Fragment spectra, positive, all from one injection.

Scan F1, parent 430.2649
103.039 : 1.00 C4H7O3+,
133.086 : 0.65 C6H13O3+,
241.101 : 0.56,
185.111 : 0.51,
385.207 : 0.25 C16H33O10+ loss of C2H7N,
213.106 : 0.24,
177.112 : 0.24 C8H17O4+,
284.103 : 0.23,
299.114 : 0.19,
237.160 : 0.17,
155.118 : 0.17,
116.053 : 0.17,
147.065 : 0.16 C6H11O4+,
116.071 : 0.15,
242.104 : 0.14,
131.070 : 0.12 C6H11O3+,
175.097 : 0.10 C8H15O4+,
186.114 : 0.10,
235.118 : 0.10 C10H19O6+,
385.281 : 0.10,
207.122 : 0.09 C9H19O5+,
257.132 : 0.09,
286.213 : 0.09,
214.109 : 0.08,
183.113 : 0.08,
272.197 : 0.07,
163.097 : 0.07 C7H15O4+,
339.201 : 0.06 C15H31O8+ loss of C3H9NO2
What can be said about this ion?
Likely formula C18H36O10 ([M+NH4]+, ion C18H40NO10+). RT 137 s.

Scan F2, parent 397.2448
223.144 : 1.00 C12H19N2O2+,
167.154 : 0.36 C10H19N2+,
195.149 : 0.31 C11H19N2O+,
379.234 : 0.15 C19H31N4O4+ loss of H2O,
224.148 : 0.09,
322.213 : 0.08 C17H28N3O3+ loss of C2H5NO2,
397.245 : 0.08 C19H33N4O5+ (precursor),
333.229 : 0.07 C18H29N4O2+ loss of CH2O2 + H2O,
225.160 : 0.07 C12H21N2O2+,
361.224 : 0.06 C19H29N4O3+ loss of 2 H2O,
300.192 : 0.05 C14H26N3O4+ loss of C5H7NO,
197.165 : 0.04 C11H21N2O+,
213.123 : 0.03
Identity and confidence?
Likely formula C19H32N4O5 ([M+H]+, ion C19H33N4O5+). Class: Carboxylic acids and derivatives. RT 130 s.

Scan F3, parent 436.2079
261.160 : 1.00 C15H21N2O2+,
233.165 : 0.66 C14H21N2O+,
199.123 : 0.35 C13H15N2+,
150.092 : 0.33 C9H12NO+,
148.076 : 0.29 C9H10NO+,
225.124 : 0.23 C11H17N2O3+,
273.145 : 0.21 C12H21N2O5+,
223.144 : 0.19 C12H19N2O2+,
167.155 : 0.17 C10H19N2+,
289.155 : 0.17 C16H21N2O3+,
305.114 : 0.15 C15H17N2O5+,
136.076 : 0.14 C8H10NO+,
195.150 : 0.12 C11H19N2O+,
120.081 : 0.10 C8H10N+,
262.163 : 0.10,
148.060 : 0.08 C5H10NO4+,
374.172 : 0.07 C19H24N3O5+ loss of C2H6O2,
116.071 : 0.07 C5H10NO2+,
217.082 : 0.06 C8H13N2O5+,
234.169 : 0.06,
129.102 : 0.05 C6H13N2O+,
393.211 : 0.05,
205.098 : 0.05 C11H13N2O2+,
280.127 : 0.05,
295.129 : 0.04 C14H19N2O5+,
226.128 : 0.04,
217.134 : 0.04 C13H17N2O+,
128.071 : 0.04
Which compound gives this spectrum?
Likely formula C21H29N3O7 ([M+H]+, ion C21H30N3O7+). RT 142 s.

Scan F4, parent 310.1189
310.119 : 1.00 C17H16N3O3+ (precursor),
181.076 : 0.13 C12H9N2+,
136.076 : 0.01 C8H10NO+,
182.080 : 0.01,
264.113 : 0.01 C16H14N3O+ loss of CH2O2,
120.081 : 0.01 C8H10N+,
169.076 : 0.01 C11H9N2+,
165.055 : 0.01 C9H9O3+,
116.071 : 0.01 C5H10NO2+,
129.103 : 0.01,
293.113 : 0.01,
166.086 : 0.01 C9H12NO2+,
293.150 : 0.01,
130.086 : 0.01
Identity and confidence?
Tentative composition C17H16N3O3+. RT 147 s.

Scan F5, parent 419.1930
197.092 : 1.00 C9H13N2O3+,
166.086 : 0.67 C9H12NO2+,
120.081 : 0.64 C8H10N+,
223.108 : 0.29 C11H15N2O3+,
177.103 : 0.18 C10H13N2O+,
254.114 : 0.16 C11H16N3O4+,
127.087 : 0.09 C6H11N2O+,
401.182 : 0.05 C20H25N4O5+ loss of H2O,
277.155 : 0.05 C15H21N2O3+,
116.071 : 0.04,
198.096 : 0.04,
155.082 : 0.04,
167.090 : 0.03,
136.076 : 0.03
Best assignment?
Likely formula C20H26N4O6 ([M+H]+, ion C20H27N4O6+). RT 180 s.

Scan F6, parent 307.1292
245.129 : 1.00 C14H17N2O2+ loss of CH2O3,
176.071 : 0.61 C10H10NO2+,
166.086 : 0.25 C9H12NO2+,
184.112 : 0.19 C13H14N+,
217.097 : 0.13 C12H13N2O2+ loss of C3H6O3,
246.132 : 0.09,
130.065 : 0.07 C9H8N+,
263.139 : 0.07 C14H19N2O3+ loss of CO2,
172.112 : 0.07 C12H14N+,
228.102 : 0.06 C14H14NO2+ loss of CH5NO3,
120.081 : 0.05 C8H10N+,
177.074 : 0.04,
199.123 : 0.04,
201.139 : 0.03
Identity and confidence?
Likely formula C15H18N2O5 ([M+H]+, ion C15H19N2O5+). RT 155 s.
Candidates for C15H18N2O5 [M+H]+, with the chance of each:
  O=C(O)C(Cc1ccccc1)NC(=O)C1CCCN1C(=O)O (27%)
  Carbobenzoxyglycyl-proline, O=C(NCC(=O)N1CCCC1C(=O)O)OCc1ccccc1 (6%)
  something else (67%)

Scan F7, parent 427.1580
295.115 : 1.00 C11H15N6O4+,
134.081 : 0.96 C5H12NO3+,
136.062 : 0.83 C5H6N5+,
162.041 : 0.57 C6H4N5O+,
116.071 : 0.13 C5H10NO2+,
296.119 : 0.07,
342.154 : 0.04,
268.104 : 0.04,
390.175 : 0.04,
135.085 : 0.03
Best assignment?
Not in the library, but it fragments like N6-Threonylcarbamoyladenosine (CC(O)C(NC(=O)Nc1ncnc2c1ncn2C1OC(CO)C(O)C1O)C(=O)O) offset by +14.0157 = +CH2. Likely C16H22N6O8, observed as [M+H]+. Treat the relationship as a lead only. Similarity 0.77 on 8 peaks. RT 129 s.

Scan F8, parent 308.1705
157.050 : 1.00 C7H9O4+,
143.034 : 0.24 C6H7O4+,
189.076 : 0.20 C8H13O5+,
203.092 : 0.11 C9H15O5+,
245.047 : 0.11,
267.120 : 0.11,
123.081 : 0.09 C8H11O+,
261.135 : 0.08,
120.081 : 0.07,
151.097 : 0.06 C6H15O4+,
196.095 : 0.06,
101.060 : 0.06 C5H9O2+,
214.116 : 0.05,
187.097 : 0.05 C9H15O4+,
169.086 : 0.05 C9H13O3+,
249.110 : 0.05,
213.112 : 0.05 C11H17O4+ loss of C2H9NO3,
103.095 : 0.05,
218.142 : 0.04,
199.064 : 0.04,
250.205 : 0.04,
291.097 : 0.04,
246.298 : 0.04,
269.172 : 0.04,
151.167 : 0.04,
161.164 : 0.04,
169.108 : 0.04,
196.975 : 0.04
What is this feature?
Likely formula C13H22O7 ([M+NH4]+, ion C13H26NO7+). RT 214 s.

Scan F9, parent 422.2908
196.097 : 1.00 C10H14NO3+,
136.076 : 1.00 C8H10NO+,
179.070 : 0.49 C10H11O3+,
344.259 : 0.11 C22H34NO2+ loss of C2H6O3,
362.269 : 0.10 C22H36NO3+ loss of C2H4O2,
404.281 : 0.08 C24H38NO4+ loss of H2O,
123.081 : 0.07,
137.060 : 0.07 C8H9O2+,
113.060 : 0.05,
101.060 : 0.05,
119.049 : 0.04 C8H7O+,
115.075 : 0.04,
169.086 : 0.04,
422.291 : 0.04 C24H40NO5+ (precursor),
162.055 : 0.03 C9H8NO2+,
137.079 : 0.03,
109.065 : 0.03,
111.080 : 0.03 C7H11O+
What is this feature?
Level 3: related to the [M+H]+ ion of 3-hydroxytetradecanoyl tyrosine, CCCCCCCCCCCC(O)CC(=O)NC(Cc1ccc(O)cc1)C(=O)O, with +CH2 (+14.0157 Da). Likely C24H39NO5, observed as [M+H]+. Reads as one more CH2 (methylated form or homolog). Treat the relationship as a lead only. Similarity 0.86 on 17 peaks. RT 452 s.

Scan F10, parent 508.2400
120.081 : 1.00 C8H10N+,
230.077 : 0.42 C8H12N3O5+,
377.146 : 0.40 C17H21N4O6+,
378.129 : 0.30 C17H20N3O7+,
463.219 : 0.24 C22H31N4O7+ loss of CH3NO,
445.208 : 0.24 C22H29N4O6+ loss of CH5NO2,
263.103 : 0.22 C13H15N2O4+,
409.245 : 0.21 C20H33N4O5+ loss of C3HNO3,
344.146 : 0.17 C14H22N3O7+,
229.119 : 0.16 C10H17N2O4+,
359.135 : 0.15 C17H19N4O5+,
217.098 : 0.13 C12H13N2O2+,
508.241 : 0.13 C23H34N5O8+ (precursor),
246.145 : 0.12 C10H20N3O4+,
326.135 : 0.12 C14H20N3O6+,
332.125 : 0.12 C16H18N3O5+,
360.119 : 0.12 C17H18N3O6+,
349.151 : 0.10 C16H21N4O5+,
298.140 : 0.10 C13H20N3O5+,
361.172 : 0.10 C14H25N4O7+,
427.198 : 0.10 C22H27N4O5+ loss of CH7NO3,
395.156 : 0.09 C17H23N4O7+,
165.103 : 0.08 C9H13N2O+,
343.161 : 0.08 C14H23N4O6+,
245.093 : 0.07 C13H13N2O3+,
280.129 : 0.07 C13H18N3O4+,
231.062 : 0.06 C8H11N2O6+,
233.165 : 0.06 C14H21N2O+
Identity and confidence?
Likely formula C23H33N5O8 ([M+H]+, ion C23H34N5O8+). Class: Polypeptides. RT 142 s.

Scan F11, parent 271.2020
158.118 : 1.00 C8H16NO2+,
112.112 : 0.13 C7H14N+,
271.202 : 0.11 C14H27N2O3+ (precursor),
140.071 : 0.06 C7H10NO2+,
159.121 : 0.04,
112.076 : 0.04 C6H10NO+
What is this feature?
Likely formula C14H26N2O3 ([M+H]+, ion C14H27N2O3+). Class: Carboxylic acids and derivatives. RT 176 s.
Candidates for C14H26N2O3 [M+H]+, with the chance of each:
  CC(C)CC(NC(C)C(=O)NC1CCCC1)C(=O)O (45%)
  CC(C)CC(NC(C)C(=O)N1CCCCC1)C(=O)O (19%)
  something else (36%)

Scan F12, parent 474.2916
103.039 : 1.00 C4H7O3+,
133.086 : 0.77 C6H13O3+,
116.071 : 0.34,
177.113 : 0.23 C8H17O4+,
147.065 : 0.18 C6H11O4+,
131.070 : 0.14 C6H11O3+,
175.097 : 0.12 C8H15O4+,
235.118 : 0.11 C10H19O6+,
429.233 : 0.11 C18H37O11+ loss of C2H7N,
201.123 : 0.10,
207.123 : 0.10 C9H19O5+,
159.092 : 0.10,
129.102 : 0.10,
230.078 : 0.09,
213.123 : 0.09,
183.113 : 0.08,
132.102 : 0.08,
229.155 : 0.08,
199.108 : 0.08,
297.156 : 0.08 C12H25O8+,
136.076 : 0.07,
229.119 : 0.07,
156.077 : 0.06,
211.181 : 0.06,
191.091 : 0.06 C8H15O5+,
163.096 : 0.06 C7H15O4+,
235.093 : 0.06,
315.167 : 0.06
Which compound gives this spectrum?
The ion is C20H44NO11+. RT 150 s.

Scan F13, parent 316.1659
316.166 : 1.00 C17H22N3O3+ (precursor),
299.139 : 0.51 C17H19N2O3+ loss of NH3,
157.076 : 0.33 C10H9N2+,
172.112 : 0.26 C12H14N+,
270.161 : 0.14 C16H20N3O+ loss of CH2O2,
185.071 : 0.13 C11H9N2O+,
255.149 : 0.08 C16H19N2O+ loss of CH3NO2,
182.097 : 0.08 C13H12N+,
157.134 : 0.06 C8H17N2O+,
158.118 : 0.06 C8H16NO2+,
130.065 : 0.06 C9H8N+,
132.102 : 0.05 C6H14NO2+,
300.142 : 0.05,
199.123 : 0.05 C13H15N2+,
159.092 : 0.05 C10H11N2+,
151.087 : 0.04 C8H11N2O+,
184.112 : 0.03 C13H14N+,
275.137 : 0.03,
129.102 : 0.03 C6H13N2O+,
158.080 : 0.03,
170.097 : 0.03 C12H12N+,
144.081 : 0.03 C10H10N+,
259.108 : 0.03 C14H15N2O3+ loss of C3H7N,
185.129 : 0.03 C9H17N2O2+,
116.071 : 0.03 C5H10NO2+,
253.134 : 0.02 C16H17N2O+ loss of CH5NO2,
120.081 : 0.02 C8H10N+,
210.091 : 0.02
What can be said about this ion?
The ion is C17H22N3O3+. RT 146 s.

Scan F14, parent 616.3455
313.274 : 1.00 C19H37O3+,
314.277 : 0.15,
152.071 : 0.11 C8H10NO2+,
514.293 : 0.10 C26H45NO7P+,
170.081 : 0.07 C8H12NO3+,
140.071 : 0.06 C7H10NO2+,
188.092 : 0.06 C8H14NO4+,
123.080 : 0.04,
436.283 : 0.03,
220.037 : 0.03,
110.060 : 0.03,
532.303 : 0.03,
133.086 : 0.03,
122.060 : 0.03
What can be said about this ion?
Likely formula C27H54NO12P ([M+H]+, ion C27H55NO12P+). Class: Glycerophospholipids. RT 426 s.

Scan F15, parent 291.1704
178.086 : 1.00 C10H12NO2+,
189.102 : 0.93 C11H13N2O+,
235.108 : 0.77 C12H15N2O3+ loss of C4H8,
132.081 : 0.72 C9H10N+,
227.939 : 0.38,
116.071 : 0.25 C5H10NO2+,
120.081 : 0.25 C8H10N+,
291.171 : 0.12 C16H23N2O3+ (precursor),
169.086 : 0.12 C9H13O3+,
245.949 : 0.12,
217.170 : 0.06 C14H21N2+ loss of C2H2O3,
250.954 : 0.05,
236.111 : 0.05,
109.065 : 0.05 C7H9O+,
134.096 : 0.05 C9H12N+,
179.089 : 0.05,
123.080 : 0.04 C8H11O+,
127.076 : 0.04 C7H11O2+,
126.055 : 0.04 C6H8NO2+,
245.165 : 0.04,
251.125 : 0.04,
115.075 : 0.04,
249.110 : 0.04,
113.964 : 0.04,
190.106 : 0.04,
167.106 : 0.04,
130.065 : 0.03,
251.089 : 0.03
What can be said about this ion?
Likely formula C16H22N2O3 ([M+H]+, ion C16H23N2O3+). RT 191 s.

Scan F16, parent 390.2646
136.076 : 1.00 C8H10NO+,
209.190 : 0.53 C14H25O+,
344.259 : 0.17 C22H34NO2+ loss of CH2O2,
121.101 : 0.12 C9H13+,
135.117 : 0.09 C10H15+,
109.101 : 0.08 C8H13+,
111.117 : 0.07 C8H15+,
182.081 : 0.05 C9H12NO3+,
210.193 : 0.04,
137.079 : 0.04,
134.060 : 0.04 C8H8NO+,
191.180 : 0.04,
107.086 : 0.03,
119.049 : 0.03
What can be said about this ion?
The ion is C23H36NO4+. Class: Carboxylic acids and derivatives. RT 455 s.

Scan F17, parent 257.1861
201.124 : 1.00 C9H17N2O3+ loss of C4H8,
155.118 : 0.93 C8H15N2O+,
257.186 : 0.40 C13H25N2O3+ (precursor),
211.144 : 0.36 C11H19N2O2+ loss of C2H6O,
126.055 : 0.34 C6H8NO2+,
144.102 : 0.34 C7H14NO2+,
132.081 : 0.26 C9H10N+,
116.071 : 0.18 C5H10NO2+,
137.096 : 0.17 C9H13O+,
201.138 : 0.16,
191.972 : 0.16,
193.057 : 0.13,
127.123 : 0.13 C7H15N2+,
192.974 : 0.11,
158.118 : 0.09 C8H16NO2+ loss of C5H9NO,
211.108 : 0.09,
234.952 : 0.08,
123.080 : 0.07 C8H11O+,
183.186 : 0.07 C11H23N2+ loss of C2H2O3,
133.086 : 0.07,
111.081 : 0.06 C7H11O+,
239.149 : 0.06,
138.099 : 0.06,
202.063 : 0.05,
100.112 : 0.05 C6H14N+,
211.181 : 0.05 C12H23N2O+ loss of CH2O2,
181.086 : 0.05,
212.128 : 0.05 C11H18NO3+ loss of C2H7N
What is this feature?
Likely formula C13H24N2O3 ([M+H]+, ion C13H25N2O3+). RT 171 s.

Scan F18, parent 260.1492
214.144 : 1.00 C11H20NO3+ loss of CH2O2,
260.150 : 0.48 C12H22NO5+ (precursor),
196.133 : 0.33 C11H18NO2+ loss of CH2O2 + H2O,
140.071 : 0.12 C7H10NO2+,
242.139 : 0.08,
215.148 : 0.07,
132.102 : 0.07 C6H14NO2+,
128.071 : 0.05 C6H10NO2+,
172.952 : 0.04,
197.129 : 0.03
Identity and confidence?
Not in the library, but it fragments like Leucinopine (CC(C)CC(NC(CCC(=O)O)C(=O)O)C(=O)O) offset by -1.9793 = +CH2 -O. So [M+H]+ of C12H21NO5. The link is tentative. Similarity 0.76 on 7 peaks. RT 43 s.

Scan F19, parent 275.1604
102.055 : 1.00 C4H8NO2+,
132.102 : 0.58 C6H14NO2+,
200.128 : 0.44 C10H18NO3+ loss of C2H5NO2,
215.139 : 0.28 C10H19N2O3+ loss of C2H4O2,
144.066 : 0.15 C6H10NO3+,
154.123 : 0.08 C9H16NO+,
193.930 : 0.08,
275.160 : 0.07 C12H23N2O5+ (precursor),
257.150 : 0.06 C12H21N2O4+ loss of H2O,
211.941 : 0.06,
128.071 : 0.05 C6H10NO2+,
233.150 : 0.05 C10H21N2O4+ loss of C2H2O,
229.101 : 0.04
Which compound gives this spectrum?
Likely formula C12H22N2O5 ([M+H]+, ion C12H23N2O5+). Class: Carboxylic acids and derivatives. RT 169 s.

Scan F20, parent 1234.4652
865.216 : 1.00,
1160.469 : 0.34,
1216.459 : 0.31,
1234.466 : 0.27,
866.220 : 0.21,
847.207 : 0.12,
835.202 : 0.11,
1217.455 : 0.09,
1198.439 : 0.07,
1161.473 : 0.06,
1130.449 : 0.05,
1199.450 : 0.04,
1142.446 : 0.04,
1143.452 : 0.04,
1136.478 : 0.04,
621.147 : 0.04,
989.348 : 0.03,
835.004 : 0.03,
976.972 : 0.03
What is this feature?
Unassigned. RT 396 s.

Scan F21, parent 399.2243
229.119 : 1.00 C10H17N2O4+,
286.140 : 0.18 C12H20N3O5+,
155.082 : 0.13 C7H11N2O2+,
132.066 : 0.08 C5H10NO3+,
127.087 : 0.06 C6H11N2O+,
230.122 : 0.06,
315.134 : 0.04,
156.077 : 0.03,
268.166 : 0.03
Best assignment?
Likely formula C18H30N4O6 ([M+H]+, ion C18H31N4O6+). Class: Polypeptides. RT 61 s.

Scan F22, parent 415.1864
415.187 : 1.00 C22H27N2O6+ (precursor),
397.176 : 0.82 C22H25N2O5+ loss of H2O,
281.129 : 0.56 C17H17N2O2+,
398.180 : 0.10,
191.082 : 0.07 C10H11N2O2+,
282.132 : 0.05,
307.129 : 0.05 C15H19N2O5+,
265.133 : 0.03
Identity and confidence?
Likely formula C22H26N2O6 ([M+H]+, ion C22H27N2O6+). RT 258 s.

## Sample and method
Organism or sample type: Mitsuaria sp. BK041
Instrument: Q Exactive
Strain: Mitsuaria sp. BK041
Extract: methanol-water (1:1)
Method: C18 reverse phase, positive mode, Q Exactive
Medium: R2A
Material: culture supernatant
Title: Populus trees 153 microbial isolates
Accession: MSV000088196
